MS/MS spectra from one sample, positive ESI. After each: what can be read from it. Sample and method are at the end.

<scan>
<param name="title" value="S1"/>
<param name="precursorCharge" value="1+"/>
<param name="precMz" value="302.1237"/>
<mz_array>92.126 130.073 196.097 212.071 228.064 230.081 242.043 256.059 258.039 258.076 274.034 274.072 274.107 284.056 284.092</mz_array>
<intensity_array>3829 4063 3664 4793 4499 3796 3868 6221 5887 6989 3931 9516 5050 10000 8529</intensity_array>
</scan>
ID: Not annotated. Observed at 3.3 min.

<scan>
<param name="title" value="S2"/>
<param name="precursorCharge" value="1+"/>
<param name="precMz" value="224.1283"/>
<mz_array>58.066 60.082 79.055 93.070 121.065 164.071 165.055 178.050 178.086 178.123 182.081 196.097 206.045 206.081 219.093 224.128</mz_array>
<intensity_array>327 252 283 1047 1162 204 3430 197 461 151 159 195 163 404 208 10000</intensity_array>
<label>"C3H8N+" "C3H10N+" "C6H7+" "C7H9+" "C8H9O+" "C9H10NO2+" "C9H9O3+" "" "C10H12NO2+" "C11H16NO+" "C9H12NO3+" "C10H14NO3+" "" "" "" "C12H18NO3+ precursor"</label>
</scan>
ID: The ion is C12H18NO3+. Observed at 3.5 min.

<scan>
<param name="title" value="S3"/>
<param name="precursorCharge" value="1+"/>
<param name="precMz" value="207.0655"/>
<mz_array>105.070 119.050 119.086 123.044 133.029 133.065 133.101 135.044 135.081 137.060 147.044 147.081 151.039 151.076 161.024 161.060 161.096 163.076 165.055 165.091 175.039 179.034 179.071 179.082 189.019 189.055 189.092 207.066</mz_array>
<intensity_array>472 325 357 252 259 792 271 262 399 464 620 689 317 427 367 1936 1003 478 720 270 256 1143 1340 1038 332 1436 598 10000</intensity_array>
<label>"C8H9+" "C8H7O+" "C9H11+" "C7H7O2+" "C8H5O2+" "C9H9O+" "" "C8H7O2+" "C9H11O+" "C8H9O2+" "C9H7O2+" "" "C8H7O3+" "C9H11O2+" "C9H5O3+" "C10H9O2+" "" "C10H11O2+" "C9H9O3+" "" "C10H7O3+" "C9H7O4+" "C10H11O3+" "" "" "C11H9O3+" "" "C11H11O4+ precursor"</label>
</scan>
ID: The ion is C11H11O4+. Observed at 3.3 min.

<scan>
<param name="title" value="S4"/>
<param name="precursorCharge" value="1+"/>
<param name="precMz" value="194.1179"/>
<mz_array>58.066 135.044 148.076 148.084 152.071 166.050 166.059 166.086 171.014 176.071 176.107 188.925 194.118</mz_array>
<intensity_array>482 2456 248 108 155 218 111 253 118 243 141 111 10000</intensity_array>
<label>"C3H8N+" "C8H7O2+" "C9H10NO+" "" "C8H10NO2+" "" "" "C9H12NO2+" "" "" "C11H14NO+" "" "C11H16NO2+ precursor"</label>
</scan>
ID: Likely formula C11H15NO2 ([M+H]+, ion C11H16NO2+). Observed at 3.5 min.

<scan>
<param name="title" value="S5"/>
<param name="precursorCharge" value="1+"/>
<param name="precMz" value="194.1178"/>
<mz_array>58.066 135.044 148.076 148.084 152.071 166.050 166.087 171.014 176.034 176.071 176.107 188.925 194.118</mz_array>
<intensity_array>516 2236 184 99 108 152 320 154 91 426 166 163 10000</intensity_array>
<label>"C3H8N+" "C8H7O2+" "C9H10NO+" "" "C8H10NO2+" "" "C9H12NO2+" "" "" "" "C11H14NO+" "" "C11H16NO2+ precursor"</label>
</scan>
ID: The ion is C11H16NO2+. Observed at 3.2 min.
Chance of each structure: isoproterenol, CC(C)NCC(O)c1ccc(O)c(O)c1 as [M+H-H2O]+, p=14% | 2-phenyl-2-(propan-2-ylamino)acetic acid, CC(C)NC(C(=O)O)c1ccccc1 as [M+H]+, p=6% | (4-carboxyphenyl)methyl-trimethylazanium, C[N+](C)(C)Cc1ccc(C(=O)O)cc1 as [M]+, p=5% | 2-phenyl-2-(propylamino)acetic acid, CCCNC(C(=O)O)c1ccccc1 as [M+H]+, p=4% | other, p=71%

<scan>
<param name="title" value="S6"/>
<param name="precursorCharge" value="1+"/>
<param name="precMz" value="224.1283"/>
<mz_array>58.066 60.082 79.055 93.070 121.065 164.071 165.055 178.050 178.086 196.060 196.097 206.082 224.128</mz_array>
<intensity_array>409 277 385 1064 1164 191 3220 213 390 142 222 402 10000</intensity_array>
<label>"C3H8N+" "C3H10N+" "C6H7+" "C7H9+" "C8H9O+" "C9H10NO2+" "C9H9O3+" "" "C10H12NO2+" "" "C10H14NO3+" "" "C12H18NO3+ precursor"</label>
</scan>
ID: The ion is C12H18NO3+. Observed at 3.4 min.

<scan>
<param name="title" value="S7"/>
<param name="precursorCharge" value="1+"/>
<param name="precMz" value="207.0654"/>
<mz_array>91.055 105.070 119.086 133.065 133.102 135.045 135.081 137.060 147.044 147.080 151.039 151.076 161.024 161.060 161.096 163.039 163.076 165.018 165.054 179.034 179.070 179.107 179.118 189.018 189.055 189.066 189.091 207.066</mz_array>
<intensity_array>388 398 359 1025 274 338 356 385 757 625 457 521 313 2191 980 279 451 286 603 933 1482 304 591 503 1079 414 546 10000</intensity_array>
<label>"C7H7+" "C8H9+" "C9H11+" "C9H9O+" "" "C8H7O2+" "C9H11O+" "C8H9O2+" "C9H7O2+" "" "C8H7O3+" "C9H11O2+" "C9H5O3+" "C10H9O2+" "" "C9H7O3+" "C10H11O2+" "C8H5O4+" "C9H9O3+" "C9H7O4+" "C10H11O3+" "" "" "" "C11H9O3+" "" "" "C11H11O4+ precursor"</label>
</scan>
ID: The ion is C11H11O4+. Observed at 3.5 min.

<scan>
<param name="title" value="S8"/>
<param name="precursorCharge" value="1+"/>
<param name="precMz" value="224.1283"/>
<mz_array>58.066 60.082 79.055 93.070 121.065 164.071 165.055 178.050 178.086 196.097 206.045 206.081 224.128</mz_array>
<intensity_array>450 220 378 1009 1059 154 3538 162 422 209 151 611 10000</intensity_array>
<label>"C3H8N+" "C3H10N+" "C6H7+" "C7H9+" "C8H9O+" "C9H10NO2+" "C9H9O3+" "" "C10H12NO2+" "C10H14NO3+" "" "" "C12H18NO3+ precursor"</label>
</scan>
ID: The ion is C12H18NO3+. Observed at 3.3 min.

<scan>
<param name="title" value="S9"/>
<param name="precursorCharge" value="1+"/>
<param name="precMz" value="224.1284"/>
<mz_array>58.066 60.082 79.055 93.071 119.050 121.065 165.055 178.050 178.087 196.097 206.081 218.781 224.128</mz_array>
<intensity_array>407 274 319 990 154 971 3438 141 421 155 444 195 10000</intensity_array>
<label>"C3H8N+" "C3H10N+" "C6H7+" "C7H9+" "C8H7O+" "C8H9O+" "C9H9O3+" "" "C10H12NO2+" "" "" "" "C12H18NO3+ precursor"</label>
</scan>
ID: The ion is C12H18NO3+. Observed at 3.2 min.

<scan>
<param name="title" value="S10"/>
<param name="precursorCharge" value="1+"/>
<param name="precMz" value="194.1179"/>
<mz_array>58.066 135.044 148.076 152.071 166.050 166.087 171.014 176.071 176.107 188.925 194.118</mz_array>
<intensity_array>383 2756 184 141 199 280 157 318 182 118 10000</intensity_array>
<label>"C3H8N+" "C8H7O2+" "C9H10NO+" "C8H10NO2+" "" "C9H12NO2+" "" "" "C11H14NO+" "" "C11H16NO2+ precursor"</label>
</scan>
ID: Likely formula C11H15NO2 ([M+H]+, ion C11H16NO2+). Observed at 3.3 min.
Chance of each structure for C11H15NO2 [M+H]+: 2-phenyl-2-(propylamino)acetic acid, CCCNC(C(=O)O)c1ccccc1, p=14% | other, p=86%

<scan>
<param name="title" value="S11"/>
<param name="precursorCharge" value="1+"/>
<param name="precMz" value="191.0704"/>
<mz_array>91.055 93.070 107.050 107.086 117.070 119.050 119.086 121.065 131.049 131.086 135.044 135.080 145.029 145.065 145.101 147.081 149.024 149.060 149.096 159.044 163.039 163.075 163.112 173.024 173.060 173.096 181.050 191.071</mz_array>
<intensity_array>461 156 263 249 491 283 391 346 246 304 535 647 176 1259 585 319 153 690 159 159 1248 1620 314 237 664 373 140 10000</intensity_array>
<label>"C7H7+" "C7H9+" "C7H7O+" "C8H11+" "C9H9+" "C8H7O+" "C9H11+" "C8H9O+" "C9H7O+" "" "C8H7O2+" "C9H11O+" "C9H5O2+" "C10H9O+" "" "C10H11O+" "C8H5O3+" "C9H9O2+" "" "C10H7O2+" "C9H7O3+" "C10H11O2+" "" "" "C11H9O2+" "" "" "C11H11O3+ precursor"</label>
</scan>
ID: The ion is C11H11O3+. Observed at 3.4 min.

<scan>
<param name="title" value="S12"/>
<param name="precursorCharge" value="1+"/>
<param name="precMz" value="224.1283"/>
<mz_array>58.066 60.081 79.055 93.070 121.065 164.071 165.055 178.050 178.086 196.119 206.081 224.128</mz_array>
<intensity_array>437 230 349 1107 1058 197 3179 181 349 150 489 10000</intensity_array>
<label>"C3H8N+" "C3H10N+" "C6H7+" "C7H9+" "C8H9O+" "C9H10NO2+" "C9H9O3+" "" "C10H12NO2+" "" "" "C12H18NO3+ precursor"</label>
</scan>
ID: The ion is C12H18NO3+. Observed at 3.6 min.

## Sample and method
MS platform: Orbitrap QExactive HF
Preparation in this study: Solid-phase extracted DOM and algal extracts, reversed-phase LC, Orbitrap Q Exactive HF, positive mode MS2.
Run details: run type: standard; material: Suwannee River NOM reference standard
Project: DOM Interlab-LCMS 2021 - lab15
